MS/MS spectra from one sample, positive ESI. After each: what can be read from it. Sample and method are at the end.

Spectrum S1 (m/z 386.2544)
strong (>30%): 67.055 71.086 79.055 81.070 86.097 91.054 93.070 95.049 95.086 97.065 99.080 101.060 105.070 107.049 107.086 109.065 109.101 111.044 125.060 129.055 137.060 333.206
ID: Ion formula C20H36NO6+; adduct and structure open. Observed at 247 s.

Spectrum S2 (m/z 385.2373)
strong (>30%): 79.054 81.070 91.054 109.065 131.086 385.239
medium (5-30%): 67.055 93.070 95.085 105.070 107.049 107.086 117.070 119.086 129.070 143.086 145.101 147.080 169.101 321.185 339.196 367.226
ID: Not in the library, but it fragments like Bufarenogin (CC12CCC(O)CC1CCC1C2C(=O)C(O)C2(C)C(c3ccc(=O)oc3)CCC12O) offset by -31.9898 = -O2. That gives C24H32O4 ([M+H]+). The link is tentative. Observed at 315 s.

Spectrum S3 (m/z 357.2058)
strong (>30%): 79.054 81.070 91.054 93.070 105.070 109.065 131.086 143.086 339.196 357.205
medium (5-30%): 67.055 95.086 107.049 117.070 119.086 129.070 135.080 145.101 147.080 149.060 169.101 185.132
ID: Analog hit: Plomestane | C#CCC12CCC(=O)C=C1CCC1C3CCC(=O)C3(C)CCC12 | [M+H]+ | delta +46.0055 | +CH2O2. So [M+H]+ of C22H28O4. The scaffold is a hypothesis. Observed at 271 s.

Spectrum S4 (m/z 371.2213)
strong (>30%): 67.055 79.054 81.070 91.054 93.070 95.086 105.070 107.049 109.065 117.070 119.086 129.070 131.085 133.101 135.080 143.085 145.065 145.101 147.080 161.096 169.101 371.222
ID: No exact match. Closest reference: Canrenoic acid, CC12CCC(=O)C=C1C=CC1C2CCC2(C)C1CCC2(O)CCC(=O)O ([M+H]+ 359.2217), shifted by +12.0000 (+C). Formula C23H30O4, [M+H]+. The link is tentative. Observed at 314 s.

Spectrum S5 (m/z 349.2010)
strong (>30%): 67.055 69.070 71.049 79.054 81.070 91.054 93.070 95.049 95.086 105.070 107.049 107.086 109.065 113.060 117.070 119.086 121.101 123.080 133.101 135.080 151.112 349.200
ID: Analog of 4-acetyloxy-8-(3-oxo-2-pent-2-enylcyclopenten-1-yl)octanoic acid (CCC=CCC1=C(CCCCC(CCC(=O)O)OC(C)=O)CCC1=O); mass difference -2.0157, -H2. So [M+H]+ of C20H28O5. Probably two fewer hydrogens (one more ring or double bond); the site is not known. The formula is firmer than the structure. Observed at 289 s.

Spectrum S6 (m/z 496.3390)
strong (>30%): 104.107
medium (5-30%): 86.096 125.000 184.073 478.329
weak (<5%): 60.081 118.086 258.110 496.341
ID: [M+H]+ of LPC 16:0, C24H50NO7P; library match, given at the level the spectrum supports. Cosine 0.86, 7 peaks. Observed at 316 s.

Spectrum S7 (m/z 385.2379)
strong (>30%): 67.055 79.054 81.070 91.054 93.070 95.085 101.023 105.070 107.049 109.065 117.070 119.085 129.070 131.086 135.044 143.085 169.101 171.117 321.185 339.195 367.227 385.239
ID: Level 3: related to the [M+H]+ ion of Bufalin, CC12CCC(O)CC1CCC1C2CCC2(C)C(c3ccc(=O)oc3)CCC12O, with -H2 (-2.0157 Da). Likely C24H32O4, observed as [M+H]+. The scaffold is a hypothesis. Observed at 285 s.

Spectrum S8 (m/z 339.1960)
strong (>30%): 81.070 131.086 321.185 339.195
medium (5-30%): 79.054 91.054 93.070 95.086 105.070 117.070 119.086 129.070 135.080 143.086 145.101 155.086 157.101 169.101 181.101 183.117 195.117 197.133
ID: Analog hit: Iloprost | CC#CCC(C)C(O)C=CC1C(O)CC2CC(=CCCCC(=O)O)CC21 | [M+H-2H2O]+ | delta +13.9793 | +O -H2. Ion formula C22H27O3+. The scaffold is a hypothesis. Observed at 296 s.

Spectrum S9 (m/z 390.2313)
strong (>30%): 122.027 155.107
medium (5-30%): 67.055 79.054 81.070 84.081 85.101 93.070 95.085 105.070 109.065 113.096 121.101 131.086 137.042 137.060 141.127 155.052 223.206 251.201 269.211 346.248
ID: Ion C19H36NO5S+, likely [M+H]+ of C19H35NO5S; structure open. Observed at 265 s.

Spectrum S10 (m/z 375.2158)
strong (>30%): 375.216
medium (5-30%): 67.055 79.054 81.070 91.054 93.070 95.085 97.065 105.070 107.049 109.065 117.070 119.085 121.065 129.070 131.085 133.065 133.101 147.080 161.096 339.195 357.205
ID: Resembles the [M+H]+ spectrum of Bufarenogin (CC12CCC(O)CC1CCC1C2C(=O)C(O)C2(C)C(c3ccc(=O)oc3)CCC12O, m/z 417.2272); the precursor differs by -C2H2O. So [M+H]+ of C22H30O5. The formula is firmer than the structure. Observed at 256 s.

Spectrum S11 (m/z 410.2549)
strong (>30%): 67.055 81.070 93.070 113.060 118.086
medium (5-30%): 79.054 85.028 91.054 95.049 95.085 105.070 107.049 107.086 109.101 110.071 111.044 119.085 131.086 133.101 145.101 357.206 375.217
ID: Ion formula C22H36NO6+; adduct and structure open. Observed at 280 s.

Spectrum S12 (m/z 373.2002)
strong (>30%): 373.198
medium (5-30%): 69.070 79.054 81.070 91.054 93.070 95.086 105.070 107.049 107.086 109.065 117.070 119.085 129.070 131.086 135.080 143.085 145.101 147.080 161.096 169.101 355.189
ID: Level 3: related to the [M+H]+ ion of Canrenoic acid, CC12CCC(=O)C=C1C=CC1C2CCC2(C)C1CCC2(O)CCC(=O)O, with +O -H2 (+13.9793 Da). That gives C22H28O5 ([M+H]+). The link is tentative. Observed at 256 s.

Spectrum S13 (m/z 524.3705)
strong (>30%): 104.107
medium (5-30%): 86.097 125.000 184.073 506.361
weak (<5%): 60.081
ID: Ion formula C26H55NO7P+; adduct and structure open. Observed at 313 s.

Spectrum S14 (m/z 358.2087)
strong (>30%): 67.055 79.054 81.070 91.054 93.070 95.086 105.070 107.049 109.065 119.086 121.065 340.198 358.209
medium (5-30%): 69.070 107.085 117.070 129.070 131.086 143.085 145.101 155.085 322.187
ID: C15H28N5O5+ fits the precursor and fragments; [M+H]+ of C15H27N5O5. Structure not assigned. Observed at 289 s.

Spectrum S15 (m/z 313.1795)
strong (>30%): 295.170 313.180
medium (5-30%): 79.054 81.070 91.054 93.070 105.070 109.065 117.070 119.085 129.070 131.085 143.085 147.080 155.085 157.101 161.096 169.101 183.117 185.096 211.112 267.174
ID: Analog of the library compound (CCCCC=CC=CC1=C(C=CCCCCC(=O)O)CCC1=O); mass difference -4.0313, -H4. That gives C20H24O3 ([M+H]+). Most simply four fewer hydrogens (two more double bonds or rings), position undetermined. The link is tentative. Observed at 255 s.

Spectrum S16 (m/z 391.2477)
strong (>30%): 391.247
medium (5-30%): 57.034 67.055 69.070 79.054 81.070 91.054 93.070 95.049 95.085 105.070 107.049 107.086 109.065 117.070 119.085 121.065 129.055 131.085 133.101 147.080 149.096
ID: Ion formula C23H35O5+; adduct and structure open. Observed at 317 s.

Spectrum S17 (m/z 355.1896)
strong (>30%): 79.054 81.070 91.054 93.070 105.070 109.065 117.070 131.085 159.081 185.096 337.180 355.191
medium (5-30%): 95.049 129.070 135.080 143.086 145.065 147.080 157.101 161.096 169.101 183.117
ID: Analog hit: Canrenoic acid | CC12CCC(=O)C=C1C=CC1C2CCC2(C)C1CCC2(O)CCC(=O)O | [M+H]+ | delta -4.0313 | -H4. That gives C22H26O4 ([M+H]+). The link is tentative. Observed at 274 s.

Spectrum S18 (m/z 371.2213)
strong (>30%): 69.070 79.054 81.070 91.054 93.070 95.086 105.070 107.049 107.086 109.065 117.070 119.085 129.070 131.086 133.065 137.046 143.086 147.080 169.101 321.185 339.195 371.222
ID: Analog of Canrenoic acid (CC12CCC(=O)C=C1C=CC1C2CCC2(C)C1CCC2(O)CCC(=O)O); mass difference +12.0000, +C. Likely C23H30O4, observed as [M+H]+. The scaffold is a hypothesis. Observed at 292 s.

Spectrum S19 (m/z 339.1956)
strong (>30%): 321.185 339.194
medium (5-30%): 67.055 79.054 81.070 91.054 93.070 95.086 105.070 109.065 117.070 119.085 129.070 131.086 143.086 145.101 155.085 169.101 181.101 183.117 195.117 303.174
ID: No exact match. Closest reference: Iloprost, CC#CCC(C)C(O)C=CC1C(O)CC2CC(=CCCCC(=O)O)CC21 ([M+H-2H2O]+ 325.2162), shifted by +13.9793 (+O -H2). Ion formula C22H27O3+. The formula is firmer than the structure. Observed at 272 s.

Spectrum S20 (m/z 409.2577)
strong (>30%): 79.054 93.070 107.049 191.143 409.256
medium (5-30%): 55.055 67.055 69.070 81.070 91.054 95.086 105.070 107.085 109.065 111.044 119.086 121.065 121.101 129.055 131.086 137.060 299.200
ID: Best ion formula, uncertain: C23H37O6+. Observed at 314 s.

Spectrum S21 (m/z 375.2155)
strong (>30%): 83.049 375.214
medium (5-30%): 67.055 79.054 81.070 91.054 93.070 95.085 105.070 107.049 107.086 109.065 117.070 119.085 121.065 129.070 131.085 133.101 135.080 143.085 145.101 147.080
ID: Ion formula C22H31O5+; adduct and structure open. Observed at 302 s.

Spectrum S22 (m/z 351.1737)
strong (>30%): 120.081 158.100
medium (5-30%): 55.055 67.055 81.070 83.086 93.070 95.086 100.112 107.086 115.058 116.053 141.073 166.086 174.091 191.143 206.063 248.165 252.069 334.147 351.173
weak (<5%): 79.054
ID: C18H27N2O3S+ fits the precursor and fragments; [M+H]+ of C18H26N2O3S. Structure not assigned. Observed at 316 s.

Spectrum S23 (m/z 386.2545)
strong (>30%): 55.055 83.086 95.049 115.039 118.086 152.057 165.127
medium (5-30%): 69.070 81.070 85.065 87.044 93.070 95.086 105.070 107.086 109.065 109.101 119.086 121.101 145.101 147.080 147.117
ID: Ion formula C20H36NO6+; adduct and structure open. Observed at 278 s.

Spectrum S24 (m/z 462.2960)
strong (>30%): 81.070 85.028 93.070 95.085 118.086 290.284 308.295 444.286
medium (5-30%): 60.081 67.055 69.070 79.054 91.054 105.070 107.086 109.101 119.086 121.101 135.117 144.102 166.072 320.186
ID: Best ion formula, uncertain: C25H40N3O5+. Observed at 317 s.

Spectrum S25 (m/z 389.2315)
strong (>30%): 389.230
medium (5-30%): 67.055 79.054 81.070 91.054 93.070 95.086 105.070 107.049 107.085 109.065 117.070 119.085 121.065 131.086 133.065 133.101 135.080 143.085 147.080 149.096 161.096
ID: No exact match. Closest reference: Canrenoic acid, CC12CCC(=O)C=C1C=CC1C2CCC2(C)C1CCC2(O)CCC(=O)O ([M+H]+ 359.2217), shifted by +30.0106 (+CH2O). So [M+H]+ of C23H32O5. Treat the relationship as a lead only. Observed at 301 s.

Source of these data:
Source given for the study: environmental samples
Mass spectrometer: Q Exactive
Run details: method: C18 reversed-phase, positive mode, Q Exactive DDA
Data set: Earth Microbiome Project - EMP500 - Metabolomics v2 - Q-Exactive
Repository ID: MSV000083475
